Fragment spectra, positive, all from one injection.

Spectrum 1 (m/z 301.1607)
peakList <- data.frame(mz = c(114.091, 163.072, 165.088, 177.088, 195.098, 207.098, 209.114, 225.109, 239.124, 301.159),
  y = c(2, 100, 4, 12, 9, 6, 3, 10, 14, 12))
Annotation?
Ion C11H21N6O4+, likely [M+H]+ of C11H20N6O4; structure open. Retention time: 4.4 min.
Chance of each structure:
- 18% COCNc1nc(N(CO)COC)nc(N(CO)COC)n1 as [M+H-H2O]+
- 7% COCNc1nc(NC(C)=O)nc(N(COC)COC)n1 as [M+H]+
- 6% COCN(CO)c1nc(NCO)nc(N(COC)COC)n1 as [M+H-H2O]+
- 4% COCNc1nc(N(C)COC)nc(N(C=O)COC)n1 as [M+H]+
- 65% something else
Peak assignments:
- 163.072 = C6H7N6+ (loss of C5H14O4)
- 195.098 = C7H11N6O+ (loss of C4H10O3)
- 207.098 = C8H11N6O+ (loss of C3H10O3)
- 225.109 = C8H13N6O2+ (loss of C3H8O2)
- 239.124 = C9H15N6O2+ (loss of C2H6O2)
- 301.159 = C11H21N6O4+ precursor

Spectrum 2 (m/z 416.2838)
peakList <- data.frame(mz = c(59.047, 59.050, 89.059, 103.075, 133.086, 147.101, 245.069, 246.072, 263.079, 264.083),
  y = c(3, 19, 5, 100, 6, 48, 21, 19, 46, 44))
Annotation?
Ion C18H42NO9+, likely [M+NH4]+ of C18H38O9; structure open. Class: Organooxygen compounds. Retention time: 4.6 min.
Chance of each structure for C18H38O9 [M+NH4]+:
- 47% COCCOCCOCCOCCOCCOCCOCCOCCOC
- 53% something else
Peak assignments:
- 59.050 = C3H7O+
- 89.059 = C4H9O2+
- 103.075 = C5H11O2+
- 133.086 = C6H13O3+
- 147.101 = C7H15O3+

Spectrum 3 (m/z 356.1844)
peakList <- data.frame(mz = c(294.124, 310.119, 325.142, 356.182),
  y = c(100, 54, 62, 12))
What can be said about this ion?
Putatively Glaucine (C21H25NO4, [M+H]+): c1(OC)cc2c3c(c1OC)-c1cc(OC)c(OC)cc1CC3N(C)CC2. (Aporphines). Retention time: 4.7 min.
Peak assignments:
- 294.124 = C19H18O3+•
- 310.119 = C19H18O4+•
- 325.142 = C20H21O4+ (loss of CH5N)
- 356.182 = C21H26NO4+ precursor

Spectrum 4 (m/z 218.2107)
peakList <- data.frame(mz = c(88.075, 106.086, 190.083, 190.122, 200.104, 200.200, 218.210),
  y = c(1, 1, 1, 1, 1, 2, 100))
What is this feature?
Composition C12H28NO2+; not identified further. Retention time: 4.7 min.
Peak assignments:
- 200.200 = C12H26NO+ (loss of H2O)
- 218.210 = C12H28NO2+ precursor

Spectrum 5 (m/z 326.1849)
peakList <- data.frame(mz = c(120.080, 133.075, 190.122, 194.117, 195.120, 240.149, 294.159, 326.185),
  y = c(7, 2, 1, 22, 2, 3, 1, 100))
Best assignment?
Ion C19H24N3O2+, likely [M+H]+ of C19H23N3O2; structure open. Retention time: 5.1 min.
Peak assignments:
- 120.080 = C8H10N+
- 133.075 = C8H9N2+ (loss of C11H15NO2)
- 194.117 = C11H16NO2+ (loss of C8H8N2)
- 240.149 = C15H18N3+ (loss of C4H6O2)
- 294.159 = C18H20N3O+ (loss of CH4O)
- 326.185 = C19H24N3O2+ precursor

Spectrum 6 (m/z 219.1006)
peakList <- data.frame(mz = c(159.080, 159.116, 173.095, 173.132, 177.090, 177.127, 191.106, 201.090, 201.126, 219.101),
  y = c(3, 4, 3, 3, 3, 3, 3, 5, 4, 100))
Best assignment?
Composition C13H15O3+; not identified further. Retention time: 5.4 min.
Peak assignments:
- 159.080 = C11H11O+ (loss of C2H4O2)
- 173.095 = C12H13O+ (loss of CH2O2)
- 177.090 = C11H13O2+ (loss of C2H2O)
- 191.106 = C12H15O2+ (loss of CO)
- 201.090 = C13H13O2+ (loss of H2O)
- 219.101 = C13H15O3+ precursor

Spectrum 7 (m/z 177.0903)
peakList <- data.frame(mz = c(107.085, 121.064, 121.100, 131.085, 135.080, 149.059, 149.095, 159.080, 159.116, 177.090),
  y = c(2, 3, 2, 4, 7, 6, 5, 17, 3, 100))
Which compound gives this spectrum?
Composition C11H13O2+; not identified further. Retention time: 5.6 min.
Peak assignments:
- 107.085 = C8H11+ (loss of C3H2O2)
- 121.064 = C8H9O+ (loss of C3H4O)
- 121.100 = C9H13+ (loss of C2O2)
- 131.085 = C10H11+ (loss of CH2O2)
- 135.080 = C9H11O+ (loss of C2H2O)
- 149.059 = C9H9O2+ (loss of C2H4)
- 149.095 = C10H13O+ (loss of CO)
- 159.080 = C11H11O+ (loss of H2O)
- 177.090 = C11H13O2+ precursor

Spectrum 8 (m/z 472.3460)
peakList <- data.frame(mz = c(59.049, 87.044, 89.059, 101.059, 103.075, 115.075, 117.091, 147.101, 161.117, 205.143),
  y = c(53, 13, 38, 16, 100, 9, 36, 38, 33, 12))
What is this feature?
Ion C22H50NO9+, likely [M+NH4]+ of C22H46O9; structure open. Class: Organooxygen compounds. Retention time: 6.0 min.
Peak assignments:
- 59.049 = C3H7O+
- 87.044 = C4H7O2+
- 89.059 = C4H9O2+
- 101.059 = C5H9O2+
- 103.075 = C5H11O2+
- 115.075 = C6H11O2+
- 117.091 = C6H13O2+
- 147.101 = C7H15O3+
- 161.117 = C8H17O3+
- 205.143 = C10H21O4+

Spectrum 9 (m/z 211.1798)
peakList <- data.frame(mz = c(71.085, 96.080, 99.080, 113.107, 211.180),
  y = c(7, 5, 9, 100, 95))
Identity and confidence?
Ion C12H23N2O+, likely [M+H]+ of C12H22N2O; structure open. Retention time: 6.1 min.
Chance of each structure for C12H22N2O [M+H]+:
- 34% N-(5-cyanopentyl)hexanamide, CCCCCC(=O)NCCCCCC#N
- 4% CC(C)(C)CC(=O)N1CCC2CNCC21
- 4% N-(cyclohexylideneamino)hexanamide, CCCCCC(=O)NN=C1CCCCC1
- 58% something else
Peak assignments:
- 71.085 = C5H11+ (loss of C7H12N2O)
- 96.080 = C6H10N+ (loss of C6H13NO)
- 99.080 = C6H11O+ (loss of C6H12N2)
- 113.107 = C6H13N2+ (loss of C6H10O)
- 211.180 = C12H23N2O+ precursor

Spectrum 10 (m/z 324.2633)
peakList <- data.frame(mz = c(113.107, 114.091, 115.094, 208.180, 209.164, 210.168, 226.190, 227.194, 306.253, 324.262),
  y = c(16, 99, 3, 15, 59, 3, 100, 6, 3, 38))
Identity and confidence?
Ion C18H34N3O2+, likely [M+H]+ of C18H33N3O2; structure open. Retention time: 6.2 min.
Chance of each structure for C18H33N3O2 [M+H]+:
- 10% CCCCCC(=O)NCCCCCC(=O)NCCCCCC#N (in silico)
- 90% something else
Peak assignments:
- 113.107 = C6H13N2+
- 114.091 = C6H12NO+
- 208.180 = C12H22N3+ (loss of C6H12O2)
- 209.164 = C12H21N2O+ (loss of C6H13NO)
- 226.190 = C12H24N3O+ (loss of C6H10O)
- 324.262 = C18H34N3O2+ precursor

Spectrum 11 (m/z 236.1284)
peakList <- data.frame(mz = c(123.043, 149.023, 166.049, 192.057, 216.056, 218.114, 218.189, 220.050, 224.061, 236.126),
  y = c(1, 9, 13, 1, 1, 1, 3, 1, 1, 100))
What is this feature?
Ion C13H18NO3+, likely [M+H]+ of C13H17NO3; structure open. Retention time: 6.2 min.
Chance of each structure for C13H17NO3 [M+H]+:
- 13% 4-(2-methylbutylcarbamoyl)benzoic acid, CCC(C)CNC(=O)c1ccc(C(=O)O)cc1
- 4% N-(2-methylbutyl)-1,3-benzodioxole-5-carboxamide, CCC(C)CNC(=O)c1ccc2c(c1)OCO2
- 83% something else
Peak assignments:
- 123.043 = C7H7O2+ (loss of C6H11NO)
- 149.023 = C8H5O3+ (loss of C5H13N)
- 166.049 = C8H8NO3+ (loss of C5H10)
- 236.126 = C13H18NO3+ precursor

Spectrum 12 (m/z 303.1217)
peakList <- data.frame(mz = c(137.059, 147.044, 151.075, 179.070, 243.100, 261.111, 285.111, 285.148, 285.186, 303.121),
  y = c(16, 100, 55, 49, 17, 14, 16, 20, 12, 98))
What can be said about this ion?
Ion C17H19O5+, likely [M+H]+ of C17H18O5; structure open. Retention time: 6.2 min.
Chance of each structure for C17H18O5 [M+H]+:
- 17% 1,2-bis(4-hydroxy-3-methoxyphenyl)propan-1-one, COc1cc(C(=O)C(C)c2ccc(O)c(OC)c2)ccc1O
- 83% something else
Peak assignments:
- 137.059 = C8H9O2+ (loss of C9H10O3)
- 147.044 = C9H7O2+ (loss of C8H12O3)
- 151.075 = C9H11O2+ (loss of C8H8O3)
- 179.070 = C10H11O3+ (loss of C7H8O2)
- 243.100 = C15H15O3+ (loss of C2H4O2)
- 261.111 = C15H17O4+ (loss of C2H2O)
- 285.111 = C17H17O4+ (loss of H2O)
- 303.121 = C17H19O5+ precursor

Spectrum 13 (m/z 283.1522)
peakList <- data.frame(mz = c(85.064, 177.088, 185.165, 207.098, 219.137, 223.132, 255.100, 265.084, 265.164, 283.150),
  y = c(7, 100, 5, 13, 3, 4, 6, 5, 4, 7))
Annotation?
No confident match or formula. Retention time: 6.3 min.

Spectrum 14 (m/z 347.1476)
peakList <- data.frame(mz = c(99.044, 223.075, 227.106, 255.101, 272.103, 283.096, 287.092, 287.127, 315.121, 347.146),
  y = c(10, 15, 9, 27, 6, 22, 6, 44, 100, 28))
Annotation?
Composition C19H23O6+; not identified further. Retention time: 6.4 min.
Peak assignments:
- 99.044 = C5H7O2+
- 227.106 = C15H15O2+ (loss of C4H8O4)
- 255.101 = C16H15O3+ (loss of C3H8O3)
- 283.096 = C17H15O4+ (loss of C2H8O2)
- 287.127 = C17H19O4+ (loss of C2H4O2)
- 315.121 = C18H19O5+ (loss of CH4O)
- 347.146 = C19H23O6+ precursor

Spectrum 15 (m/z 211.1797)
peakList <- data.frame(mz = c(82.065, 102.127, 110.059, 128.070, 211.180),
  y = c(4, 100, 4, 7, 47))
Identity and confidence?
Ion C12H23N2O+, likely [M+H]+ of C12H22N2O; structure open. Retention time: 6.6 min.
Chance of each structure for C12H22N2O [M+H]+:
- 20% CCCCCCNC(=O)CCCCC#N (in silico)
- 80% something else
Peak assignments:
- 102.127 = C6H16N+ (loss of C6H7NO)
- 211.180 = C12H23N2O+ precursor

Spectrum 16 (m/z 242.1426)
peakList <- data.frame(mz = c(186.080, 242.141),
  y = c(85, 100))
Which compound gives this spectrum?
[M+H]+ of C10H19N5S: Terbutryn, CCNc1nc(NC(C)(C)C)nc(SC)n1. Class: Triazines. Retention time: 6.7 min.
Chance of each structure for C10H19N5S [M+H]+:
- 94% Terbutryn, CCNc1nc(NC(C)(C)C)nc(SC)n1
- 6% something else
Peak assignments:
- 186.080 = C6H12N5S+ from *Nc1nc(NCC)nc(SC)n1
- 242.141 = C10H20N5S+ precursor

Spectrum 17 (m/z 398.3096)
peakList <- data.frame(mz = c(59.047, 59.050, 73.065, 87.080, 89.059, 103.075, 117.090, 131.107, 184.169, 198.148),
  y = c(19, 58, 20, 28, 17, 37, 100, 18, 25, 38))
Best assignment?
Composition C19H44NO7+; not identified further. Class: Organooxygen compounds. Retention time: 6.9 min.
Peak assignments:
- 59.050 = C3H7O+
- 73.065 = C4H9O+
- 87.080 = C5H11O+
- 89.059 = C4H9O2+
- 103.075 = C5H11O2+
- 117.090 = C6H13O2+
- 131.107 = C7H15O2+
- 184.169 = C11H22NO+
- 198.148 = C11H20NO2+

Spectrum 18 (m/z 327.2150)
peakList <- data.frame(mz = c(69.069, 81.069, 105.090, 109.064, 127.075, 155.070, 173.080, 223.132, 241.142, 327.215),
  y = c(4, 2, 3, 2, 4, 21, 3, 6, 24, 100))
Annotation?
Tentative composition C18H31O5+. Retention time: 7.5 min.
Peak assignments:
- 69.069 = C5H9+
- 81.069 = C6H9+
- 105.090 = C5H13O2+
- 109.064 = C7H9O+
- 127.075 = C7H11O2+
- 155.070 = C8H11O3+ (loss of C10H20O2)
- 173.080 = C8H13O4+ (loss of C10H18O)
- 223.132 = C13H19O3+ (loss of C5H12O2)
- 241.142 = C13H21O4+ (loss of C5H10O)
- 327.215 = C18H31O5+ precursor

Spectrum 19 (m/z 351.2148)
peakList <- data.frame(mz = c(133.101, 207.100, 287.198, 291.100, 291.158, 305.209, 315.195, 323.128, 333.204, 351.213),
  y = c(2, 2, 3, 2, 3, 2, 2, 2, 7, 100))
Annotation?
Composition C20H31O5+; not identified further. Retention time: 7.7 min.
Peak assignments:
- 133.101 = C10H13+
- 291.158 = C17H23O4+ (loss of C3H8O)
- 305.209 = C19H29O3+ (loss of CH2O2)
- 315.195 = C20H27O3+ (loss of 2 H2O)
- 333.204 = C20H29O4+ (loss of H2O)
- 351.213 = C20H31O5+ precursor

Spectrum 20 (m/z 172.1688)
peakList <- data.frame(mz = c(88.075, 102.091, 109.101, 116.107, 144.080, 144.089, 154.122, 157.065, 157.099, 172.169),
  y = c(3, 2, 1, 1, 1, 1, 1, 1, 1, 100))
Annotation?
Ion C10H22NO+, likely [M+H]+ of C10H21NO; structure open. Retention time: 7.9 min.
Chance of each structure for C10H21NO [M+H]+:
- 13% Decanamide, CCCCCCCCCC(N)=O
- 87% something else
Peak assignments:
- 88.075 = C4H10NO+ (loss of C6H12)
- 102.091 = C5H12NO+ (loss of C5H10)
- 109.101 = C8H13+ (loss of C2H9NO)
- 116.107 = C6H14NO+ (loss of C4H8)
- 172.169 = C10H22NO+ precursor

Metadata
Source given for the study: environmental samples
MS platform: LTQ Orbitrap Elite
This injection: material: sea spray aerosol on filter
Data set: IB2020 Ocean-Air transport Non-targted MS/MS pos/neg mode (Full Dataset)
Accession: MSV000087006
